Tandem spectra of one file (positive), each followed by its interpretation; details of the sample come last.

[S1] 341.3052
57.070 100 C4H9+
57.034 41 C3H5O+
71.086 31 C5H11+
81.069 24 C6H9+
67.055 21 C5H7+
95.086 20 C7H11+
69.069 18 C5H9+
55.055 13 C4H7+
171.118 7
58.036 6
79.053 6 C6H7+
89.060 5
83.084 5
59.049 5 C3H7O+
72.088 4
141.066 4
84.082 4
102.091 4
Assignment: The ion is C21H41O3+. RT 7.5 min.

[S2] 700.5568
57.070 100 C4H9+
89.059 55 C4H9O2+
71.086 40 C5H11+
55.054 18 C4H7+
73.064 16 C4H9O+
85.101 11 C6H13+
69.070 10 C5H9+
133.085 7
83.086 7 C6H11+
90.974 3
91.064 3
174.123 2
129.098 2
101.094 2
375.951 2
309.993 2
184.068 1
564.412 1
Assignment: Likely formula C36H74O11 ([M+NH4]+, ion C36H78NO11+). RT 7.5 min.
Possible structures for C36H74O11 [M+NH4]+ (probability): CCCCCCCCCCCCCCCCOCCOCCOCCOCCOCCOCCOCCOCCOCCOCCO 51%; none of these 49%

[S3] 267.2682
57.070 100 C4H9+
55.054 37 C4H7+
67.054 25 C5H7+
53.037 18
79.054 14 C6H7+ (loss of C12H28O)
77.039 13
69.070 10 C5H9+ (loss of C13H26O)
66.040 7
179.086 6
80.057 5
196.087 3
95.086 3
Assignment: The ion is C18H35O+. RT 7.7 min.

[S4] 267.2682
67.054 100 C5H7+
55.054 98 C4H7+
57.069 44 C4H9+
181.101 23
53.038 21 C4H5+
153.069 17
115.055 16
206.111 11
187.212 9
Assignment: Best ion formula, uncertain: C18H35O+. RT 7.7 min.

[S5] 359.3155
57.070 100 C4H9+
71.086 29 C5H11+
67.055 25 C5H7+
55.054 13 C4H7+
69.070 11 C5H9+
96.089 8
58.065 6
56.057 5
95.086 5 C7H11+
123.117 4 C9H15+
81.069 4 C6H9+
109.099 4
169.103 3
97.064 3
197.135 3
79.053 2
82.073 2
225.123 2
Assignment: [M+H]+ of C21H42O4. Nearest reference: MG 18:0; the fit is partial. Class: monoacylglycerol. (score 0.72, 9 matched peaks). RT 7.7 min.

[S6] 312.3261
312.327 100 C20H42NO+ (precursor)
144.139 22 C8H18NO+ (loss of C12H24)
57.070 7 C4H9+
102.090 6 C5H12NO+
187.113 5
71.085 5 C5H11+
256.258 5
195.121 5
69.069 4 C5H9+
269.187 3
211.149 3
186.221 3 C12H28N+ (loss of C8H14O)
242.246 3
111.078 3
257.093 2
73.029 2
109.099 2
121.101 2 C9H13+ (loss of C11H29NO)
Assignment: Likely formula C20H41NO ([M+H]+, ion C20H42NO+). RT 7.8 min.

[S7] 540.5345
256.263 100 C16H34NO+
311.294 53 C20H39O2+
102.091 34 C5H12NO+
312.298 31
283.262 30 C18H35O2+
70.064 29 C4H8N+
284.294 27 C18H38NO+
71.086 26 C5H11+
285.297 26
57.069 23 C4H9+
257.266 19
88.075 15 C4H10NO+
284.263 10
89.079 10
274.271 8
69.070 7 C5H9+
231.246 7
540.533 7 C34H70NO3+ (precursor)
Assignment: The ion is C34H70NO3+. Likely class: Fatty Acyls. RT 8.0 min.

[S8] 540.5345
57.070 100 C4H9+
71.086 41 C5H11+
58.072 28
67.053 26 C5H7+
69.070 25 C5H9+
85.102 25 C6H13+
88.076 25
95.085 25 C7H11+
83.086 23 C6H11+
89.077 22
102.091 22
196.203 15
178.932 14
256.263 11 C16H34NO+
97.099 11
86.106 10
183.116 9
352.962 8
Assignment: The ion is C34H70NO3+. RT 8.0 min.

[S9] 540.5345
256.262 100 C16H34NO+
311.293 78 C20H39O2+
57.071 65 C4H9+
284.295 50 C18H38NO+
88.076 45 C4H10NO+
283.262 40 C18H35O2+
312.296 35
102.090 34 C5H12NO+
70.065 31 C4H8N+
285.297 23
257.268 21
85.101 13 C6H13+
540.542 12
72.089 11
89.079 10
284.270 9
86.096 9 C5H12N+
117.067 9
Assignment: The ion is C34H70NO3+. RT 8.0 min.

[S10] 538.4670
89.059 100
57.070 88 C4H9+
256.264 64 C16H34NO+
311.295 60
88.074 33
71.085 29 C5H11+
85.100 23 C6H13+
283.265 23
55.054 22 C4H7+
73.065 18 C4H9O+
312.295 18
102.092 17
285.296 14
284.296 13
97.100 11
157.120 9
69.070 9 C5H9+
274.274 9 C16H36NO2+
Assignment: The ion is C29H64NO7+. RT 8.2 min.

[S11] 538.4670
89.059 100
57.070 82 C4H9+
256.262 50 C16H34NO+
71.086 46 C5H11+
311.295 27
73.065 24 C4H9O+
85.101 20 C6H13+
88.075 17
284.295 17 C18H38NO+
283.262 15 C18H35O2+
55.054 15 C4H7+
69.069 14
83.086 11 C6H11+
274.276 8
99.116 8 C7H15+
312.301 7
87.044 7 C4H7O2+
70.064 7
Assignment: The ion is C29H64NO7+. RT 8.2 min.

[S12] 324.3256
69.070 100 C5H9+
97.101 72 C7H13+
57.071 57 C4H9+
71.084 54
135.116 46
121.100 45
83.085 39 C6H11+
81.070 39 C6H9+
97.065 36 C6H9O+
79.053 34
111.116 34 C8H15+
95.086 32 C7H11+
139.109 31
149.133 30 C11H17+ (loss of C10H25NO)
123.116 30 C9H15+
86.060 24 C4H8NO+
96.087 22
109.100 21 C8H13+
Assignment: The ion is C21H42NO+. RT 8.2 min.

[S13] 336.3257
55.054 100 C4H7+
95.085 100 C7H11+
69.070 97 C5H9+
81.069 61 C6H9+
109.100 41
67.055 28 C5H7+
79.054 25 C6H7+
96.089 25
57.069 21
60.044 17 C2H6NO+
86.061 10 C4H8NO+
68.057 9
103.053 9 C8H7+
145.076 8
109.066 8
84.089 4
93.065 4
174.106 2
Assignment: The ion is C22H42NO+. RT 8.3 min.

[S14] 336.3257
55.054 100 C4H7+
91.055 37 C7H7+
79.054 28 C6H7+
81.071 26 C6H9+
57.070 26 C4H9+
56.058 19
83.048 19 C5H7O+
69.070 16 C5H9+
102.044 15
80.057 10
51.022 8
53.038 8 C4H5+
95.086 8 C7H11+
83.082 8
65.038 7 C5H5+
182.068 6
193.061 5
179.068 5
Assignment: The ion is C22H42NO+. RT 8.3 min.

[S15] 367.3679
55.055 100 C4H7+
57.070 82 C4H9+
69.069 45 C5H9+
71.085 28 C5H11+
185.996 16
60.081 14 C3H10N+
83.083 11
97.100 9
105.068 6
156.175 6 C10H22N+
85.099 6
199.111 2
Assignment: Best ion formula, uncertain: C23H47N2O+. RT 8.3 min.

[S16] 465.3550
57.070 100 C4H9+
160.109 22
203.934 21
277.951 20
141.136 17
64.977 16
309.325 13
55.017 13 C3H3O+
137.023 13
177.944 11
87.923 11
215.163 10 C12H23O3+
310.257 9
276.956 6
68.056 6
298.343 6
55.054 5 C4H7+
193.957 5
Assignment: Likely formula C26H50O5 ([M+Na]+, ion C26H50NaO5+). Another ion of the same compound would help confirm this. RT 8.3 min.

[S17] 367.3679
55.054 100 C4H7+
57.070 40 C4H9+
58.065 34 C3H8N+
60.081 34 C3H10N+
168.961 20
61.040 18
181.960 10
148.084 8
221.100 4
61.057 3
Assignment: The ion is C23H47N2O+. RT 8.3 min.
Possible structures (probability): N-[3-(dimethylamino)propyl]octadec-9-enamide, CCCCCCCCC=CCCCCCCCC(=O)NCCCN(C)C as [M+H]+ 20%; trimethyl-[2-[[(Z)-octadec-9-enoyl]amino]ethyl]azanium, CCCCCCCCC=CCCCCCCCC(=O)NCC[N+](C)(C)C as [M]+ 12%; none of these 68%

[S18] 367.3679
60.081 100 C3H10N+
57.070 60 C4H9+
81.070 40 C6H9+
55.054 28 C4H7+
230.104 28
84.089 27
69.070 26 C5H9+
72.081 15 C4H10N+
266.992 12
185.039 10
281.866 6
230.134 2
128.150 1
Assignment: The ion is C23H47N2O+. RT 8.3 min.

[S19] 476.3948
229.143 100 C12H21O4+
341.269 72
273.169 27
342.272 25
185.117 24 C10H17O3+
71.086 18 C5H11+
57.070 14 C4H9+
230.146 9
274.173 7
89.059 7
151.095 6
139.112 6 C9H15O+
329.231 5
343.274 4
73.065 4
177.111 4
133.085 4
71.049 3
Assignment: Likely formula C26H50O6 ([M+NH4]+, ion C26H54NO6+). RT 8.3 min.

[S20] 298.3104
57.070 100 C4H9+
85.100 43 C6H13+
71.085 39 C5H11+
249.988 20
141.065 14
85.064 12 C5H9O+
170.091 11
56.049 11 C3H6N+
77.039 10
164.091 10
184.087 9
69.069 9 C5H9+
155.097 8
238.126 7
170.060 5
58.064 5 C3H8N+
87.043 5
118.906 4
Assignment: Likely formula C19H39NO ([M+H]+, ion C19H40NO+). RT 8.5 min.

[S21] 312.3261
60.045 100 C2H6NO+
57.070 44 C4H9+
145.065 18
160.096 18
92.058 17
149.089 14
168.961 13
211.145 11
71.049 11 C4H7O+
195.116 10
69.069 9 C5H9+
133.102 9
107.050 8
71.086 7 C5H11+
60.081 7 C3H10N+
237.128 7
55.054 7 C4H7+
93.032 7
Assignment: The ion is C20H42NO+. RT 8.6 min.

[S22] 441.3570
135.080 100 C9H11O+
181.086 58 C10H13O3+
139.075 57 C8H11O2+
93.069 49 C7H9+
153.089 49
57.070 37 C4H9+
71.084 32
67.054 24 C5H7+
119.085 24 C9H11+
136.083 23
184.204 17
163.076 16
183.098 15
202.158 12
164.078 11
187.131 11
83.050 11 C5H7O+
55.018 10 C3H3O+
Assignment: Likely formula C26H48O5 ([M+H]+, ion C26H49O5+). RT 8.6 min.

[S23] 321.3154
55.054 100 C4H7+
67.055 33 C5H7+
69.070 19 C5H9+
79.054 19 C6H7+
57.070 18 C4H9+
91.054 12 C7H7+
83.085 10 C6H11+
93.069 10 C7H9+
69.034 7 C4H5O+
83.048 5
161.069 5
82.073 5
80.058 4
95.085 4 C7H11+
134.080 4
55.018 4
81.070 3
86.096 3
Assignment: The ion is C22H41O+. RT 8.8 min.

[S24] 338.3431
55.055 100 C4H7+
57.069 37 C4H9+
81.068 35
69.069 32 C5H9+
83.087 24
67.054 23 C5H7+
56.058 23
212.117 14
84.086 14
70.073 13
71.048 11 C4H7O+
55.018 8 C3H3O+
105.070 7 C8H9+
72.045 7 C3H6NO+
53.038 3
95.906 3
Assignment: The ion is C22H44NO+. RT 9.0 min.

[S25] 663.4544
607.391 100 C38H56O4P+ (loss of C4H8)
663.453 74 C42H64O4P+ (precursor)
551.327 61 C34H48O4P+ (loss of C8H16)
608.395 53
495.266 30 C30H40O4P+ (loss of C12H24)
552.331 25
496.270 13
609.398 11
439.204 10 C26H32O4P+
553.334 8
57.070 4
383.141 3 C22H24O4P+
497.272 2
440.203 2
495.164 1
Assignment: [M+H]+, C42H63O4P, CC(C)(C)c1ccc(OP(=O)(Oc2ccc(C(C)(C)C)cc2C(C)(C)C)Oc2ccc(C(C)(C)C)cc2C(C)(C)C)c(C(C)(C)C)c1, Tris(2,4-di-tert-butylphenyl)phosphate [level 2]. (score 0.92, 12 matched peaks). RT 12.0 min.

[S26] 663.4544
57.070 100 C4H9+
327.078 99
383.141 55 C22H24O4P+
439.204 27 C26H32O4P+
328.082 19
384.144 16
251.047 12 C12H12O4P+
440.205 11
147.116 8 C11H15+
91.054 5 C7H7+
495.265 4
307.109 3
252.049 3
329.081 2
58.073 2
496.269 2
385.148 2
308.114 2
Assignment: Likely formula C42H63O4P ([M+H]+, ion C42H64O4P+). RT 12.0 min.
Possible structures for C42H63O4P [M+H]+ (probability): Tris(2,4-di-tert-butylphenyl)phosphate, CC(C)(C)c1ccc(OP(=O)(Oc2ccc(C(C)(C)C)cc2C(C)(C)C)Oc2ccc(C(C)(C)C)cc2C(C)(C)C)c(C(C)(C)C)c1 47%; tris[2-(2,4,4-trimethylpentan-2-yl)phenyl] phosphate, CC(C)(C)CC(C)(C)c1ccccc1OP(=O)(Oc1ccccc1C(C)(C)CC(C)(C)C)Oc1ccccc1C(C)(C)CC(C)(C)C 5%; none of these 48%

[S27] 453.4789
57.070 100 C4H9+
71.086 19 C5H11+
58.073 18
59.049 5 C3H7O+
221.095 5
85.100 4
69.072 4
55.054 3
120.080 2
107.087 2
62.043 2
242.188 2
125.093 1
174.126 1
239.082 1
157.015 1
Assignment: The ion is C29H61N2O+. RT 12.1 min.

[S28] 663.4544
551.328 100 C34H48O4P+ (loss of C8H16)
552.331 47
495.265 45 C30H40O4P+ (loss of C12H24)
607.390 29 C38H56O4P+ (loss of C4H8)
439.204 19 C26H32O4P+
496.270 18
608.391 17
57.070 13
553.335 8
401.224 7
440.208 6
345.162 6
383.139 6 C22H24O4P+
497.273 5
609.397 4
289.096 4
663.453 3 C42H64O4P+ (precursor)
346.161 3
Assignment: Level 2: Tris(2,4-di-tert-butylphenyl)phosphate | C42H63O4P | [M+H]+ | CC(C)(C)c1ccc(OP(=O)(Oc2ccc(C(C)(C)C)cc2C(C)(C)C)Oc2ccc(C(C)(C)C)cc2C(C)(C)C)c(C(C)(C)C)c1. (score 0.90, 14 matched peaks). RT 12.2 min.

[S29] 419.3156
149.022 100 C8H5O3+
121.028 44 C7H5O2+
57.070 40 C4H9+
65.038 40 C5H5+
93.033 18 C6H5O+
71.085 9 C5H11+
123.034 8
150.027 5
122.030 5
81.069 5
85.099 4
186.048 3
185.040 3
228.000 1
Assignment: [M+H]+, C26H42O4, c1(C(=O)OCCCCCCC(C)C)ccccc1C(=O)OCCCCCCC(C)C, Diisononyl phthalate [level 2] Stereochemistry is not determined. Belongs to Benzene and substituted derivatives. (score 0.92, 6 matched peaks). RT 12.6 min.

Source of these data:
Species: Tunicata
Acquired on: 6545 Q-TOF LC/MS
Preparation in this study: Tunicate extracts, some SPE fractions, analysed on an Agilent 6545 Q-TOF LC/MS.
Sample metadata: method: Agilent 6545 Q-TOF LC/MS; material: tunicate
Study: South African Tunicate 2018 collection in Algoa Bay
